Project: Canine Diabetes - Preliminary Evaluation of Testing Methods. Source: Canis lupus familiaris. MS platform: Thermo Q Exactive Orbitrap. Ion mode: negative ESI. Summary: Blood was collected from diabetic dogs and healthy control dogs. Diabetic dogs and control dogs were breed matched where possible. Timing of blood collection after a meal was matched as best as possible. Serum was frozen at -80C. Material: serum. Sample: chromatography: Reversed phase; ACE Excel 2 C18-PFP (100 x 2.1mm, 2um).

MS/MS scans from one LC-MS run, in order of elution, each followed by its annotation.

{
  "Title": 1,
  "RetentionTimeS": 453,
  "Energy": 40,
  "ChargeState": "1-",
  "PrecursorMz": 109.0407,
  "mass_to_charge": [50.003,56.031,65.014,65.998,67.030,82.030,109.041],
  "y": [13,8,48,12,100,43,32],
  "assignment": ["C3N- (C2H5NO lost)","","C3HN2- (C2H4O lost)","C3NO- (C2H5N lost)","C3H3N2- (C2H2O lost)","C4H4NO- (HCN lost)","C5H5N2O- precursor"]
}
Likely formula C5H6N2O ([M-H]-, ion C5H5N2O-).
Chance of each structure for C5H6N2O [M-H]-: 15% N-[(Z)-2-cyanoethenyl]acetamide, CC(=O)NC=CC#N; 12% N-(1-cyanoethenyl)acetamide, C=C(C#N)NC(C)=O; 4% 1-Acetylimidazole, CC(=O)n1ccnc1; 69% not listed

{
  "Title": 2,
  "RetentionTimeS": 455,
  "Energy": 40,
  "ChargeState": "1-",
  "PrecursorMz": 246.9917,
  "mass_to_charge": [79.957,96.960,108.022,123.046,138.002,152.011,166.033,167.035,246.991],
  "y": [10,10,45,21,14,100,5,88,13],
  "assignment": ["","HO4S-","C6H4O2-•","C7H7O2-","","C7H4O4-•","","C8H7O4- (SO3 lost)","C8H7O7S- precursor"]
}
Likely formula C8H8O7S ([M-H]-, ion C8H7O7S-). Class: Benzene and substituted derivatives.
Chance of each structure for C8H8O7S [M-H]-: 19% vanillic acid sulfateacid lactone, COc1cc(C(=O)O)ccc1OS(=O)(=O)O; 16% 4-methoxy-3-(sulfooxy)benzoic acid, COc1ccc(C(=O)O)cc1OS(=O)(=O)O; 65% not listed

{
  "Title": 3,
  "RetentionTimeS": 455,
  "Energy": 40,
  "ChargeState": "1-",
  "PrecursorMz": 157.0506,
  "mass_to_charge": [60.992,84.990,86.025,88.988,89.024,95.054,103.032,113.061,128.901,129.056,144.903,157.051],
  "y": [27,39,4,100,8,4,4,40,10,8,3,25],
  "assignment": ["CHO3- (C6H8O lost)","","","C2HO4- (C5H8 lost)","C3H5O3- (C4H4O lost)","","","C6H9O2- (CO2 lost)","","C6H9O3- (CO lost)","","C7H9O4- precursor"]
}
Likely formula C7H10O4 ([M-H]-, ion C7H9O4-).

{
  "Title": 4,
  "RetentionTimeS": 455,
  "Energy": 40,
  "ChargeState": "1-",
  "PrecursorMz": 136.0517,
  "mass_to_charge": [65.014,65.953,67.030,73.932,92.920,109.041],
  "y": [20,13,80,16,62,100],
  "assignment": ["C3HN2- (C3H5NO lost)","","C3H3N2- (C3H3NO lost)","","","C5H5N2O- (HCN lost)"]
}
Composition C6H6N3O-; not identified further.

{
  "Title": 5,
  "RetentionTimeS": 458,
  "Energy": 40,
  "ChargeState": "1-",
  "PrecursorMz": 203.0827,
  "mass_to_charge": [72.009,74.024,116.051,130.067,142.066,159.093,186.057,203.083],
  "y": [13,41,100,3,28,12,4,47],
  "assignment": ["C2H2NO2-","C2H4NO2- glycinate","C8H6N- (*c1c[nH]c2ccccc12)","C9H8N- (*Cc1c[nH]c2ccccc12)","C10H8N- (CH3NO2 lost)","C10H11N2- (CO2 lost)","C11H8NO2- (NH3 lost)","C11H11N2O2- precursor"]
}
Putatively Tryptophan (C11H12N2O2, [M-H]-): NC(Cc1c[nH]c2ccccc12)C(=O)O. Compound class: Indoles and derivatives.

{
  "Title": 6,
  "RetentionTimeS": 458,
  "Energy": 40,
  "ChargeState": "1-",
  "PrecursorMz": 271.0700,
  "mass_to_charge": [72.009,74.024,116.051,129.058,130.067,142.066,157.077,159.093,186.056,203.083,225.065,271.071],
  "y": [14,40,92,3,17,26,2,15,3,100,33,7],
  "assignment": ["C2H2NO2-","C2H4NO2-","C8H6N-","","C9H8N-","C10H8N-","","C10H11N2-","","C11H11N2O2- (CHNaO2 lost)","C11H10N2NaO2- (CH2O2 lost)","C12H12N2NaO4- precursor"]
}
Composition C12H12N2NaO4-; not identified further. Class: Indoles and derivatives. Another ion of the same compound would help confirm this.

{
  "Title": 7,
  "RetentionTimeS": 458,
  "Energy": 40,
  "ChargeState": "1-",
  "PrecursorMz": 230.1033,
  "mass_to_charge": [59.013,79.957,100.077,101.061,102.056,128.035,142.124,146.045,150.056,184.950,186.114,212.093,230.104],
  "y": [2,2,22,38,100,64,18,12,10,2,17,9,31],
  "assignment": ["","","C5H10NO-","C5H9O2-","C4H8NO2-","C5H6NO3-","C8H16NO- (C2O4 lost)","C5H8NO4- (C5H8O lost)","C8H8NO2- (C2H8O3 lost)","","C9H16NO3- (CO2 lost)","C10H14NO4- (H2O lost)","C10H16NO5- precursor"]
}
Composition C10H16NO5-; not identified further. Class: Carboxylic acids and derivatives.

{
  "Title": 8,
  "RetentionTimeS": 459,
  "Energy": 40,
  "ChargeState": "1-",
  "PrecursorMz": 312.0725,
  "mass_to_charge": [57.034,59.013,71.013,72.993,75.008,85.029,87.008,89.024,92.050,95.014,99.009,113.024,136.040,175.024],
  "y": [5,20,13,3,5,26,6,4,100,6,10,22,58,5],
  "assignment": ["C3H5O-","C2H3O2-","C3H3O2-","C2HO3-","C2H3O3-","C4H5O2-","C3H3O3-","C3H5O3-","","C5H3O2-","C4H3O3-","C5H5O3-","C7H6NO2-","C6H7O6-"]
}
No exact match. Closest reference: Acetaminophen glucuronide, CC(=O)Nc1ccc(OC2OC(C(=O)O)C(O)C(O)C2O)cc1 ([M-H]- 326.0881), shifted by -14.0157 (-CH2). Likely C13H15NO8, observed as [M-H]-. The formula is firmer than the structure.

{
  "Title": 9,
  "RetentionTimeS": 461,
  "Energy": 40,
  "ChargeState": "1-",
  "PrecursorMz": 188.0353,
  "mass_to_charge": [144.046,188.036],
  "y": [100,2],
  "assignment": ["C9H6NO- (CO2 lost)","C10H6NO3- precursor"]
}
Likely formula C10H7NO3 ([M-H]-, ion C10H6NO3-).
Chance of each structure for C10H7NO3 [M-H]-: 36% Kynurenic acid, O=C(O)c1cc(=O)c2ccccc2[nH]1; 4% 4-oxo-1H-quinoline-3-carboxylic acid, O=C(O)c1cnc2ccccc2c1O; 60% not listed

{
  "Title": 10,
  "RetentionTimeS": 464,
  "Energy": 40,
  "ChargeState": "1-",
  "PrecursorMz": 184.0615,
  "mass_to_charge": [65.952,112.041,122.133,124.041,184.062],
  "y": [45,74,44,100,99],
  "assignment": ["","C5H6NO2- (C3H4O2 lost)","","C6H6NO2- (C2H4O2 lost)","C8H10NO4- precursor"]
}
Composition C8H10NO4-; not identified further.

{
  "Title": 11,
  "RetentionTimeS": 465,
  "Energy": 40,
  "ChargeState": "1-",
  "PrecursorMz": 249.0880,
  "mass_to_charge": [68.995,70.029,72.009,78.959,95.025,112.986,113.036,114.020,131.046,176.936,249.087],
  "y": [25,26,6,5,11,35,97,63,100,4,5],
  "assignment": ["","C3H4NO-","C2H2NO2-","","C4H3N2O-","","C4H5N2O2-","C4H4NO3-","C4H7N2O3-","","C12H13N2O4- precursor"]
}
Composition C12H13N2O4-; not identified further. Class: Carboxylic acids and derivatives.

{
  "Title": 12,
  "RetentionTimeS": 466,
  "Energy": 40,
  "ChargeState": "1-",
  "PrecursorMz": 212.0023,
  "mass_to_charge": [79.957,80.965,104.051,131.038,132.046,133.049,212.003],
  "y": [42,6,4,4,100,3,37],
  "assignment": ["","HO3S-","C7H6N-","","C8H6NO- (SO3 lost)","","C8H6NO4S- precursor"]
}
Likely formula C8H7NO4S ([M-H]-, ion C8H6NO4S-).
Chance of each structure for C8H7NO4S [M-H]-: 14% Indoxyl sulfate, O=S(=O)(O)Oc1c[nH]c2ccccc12; 86% not listed
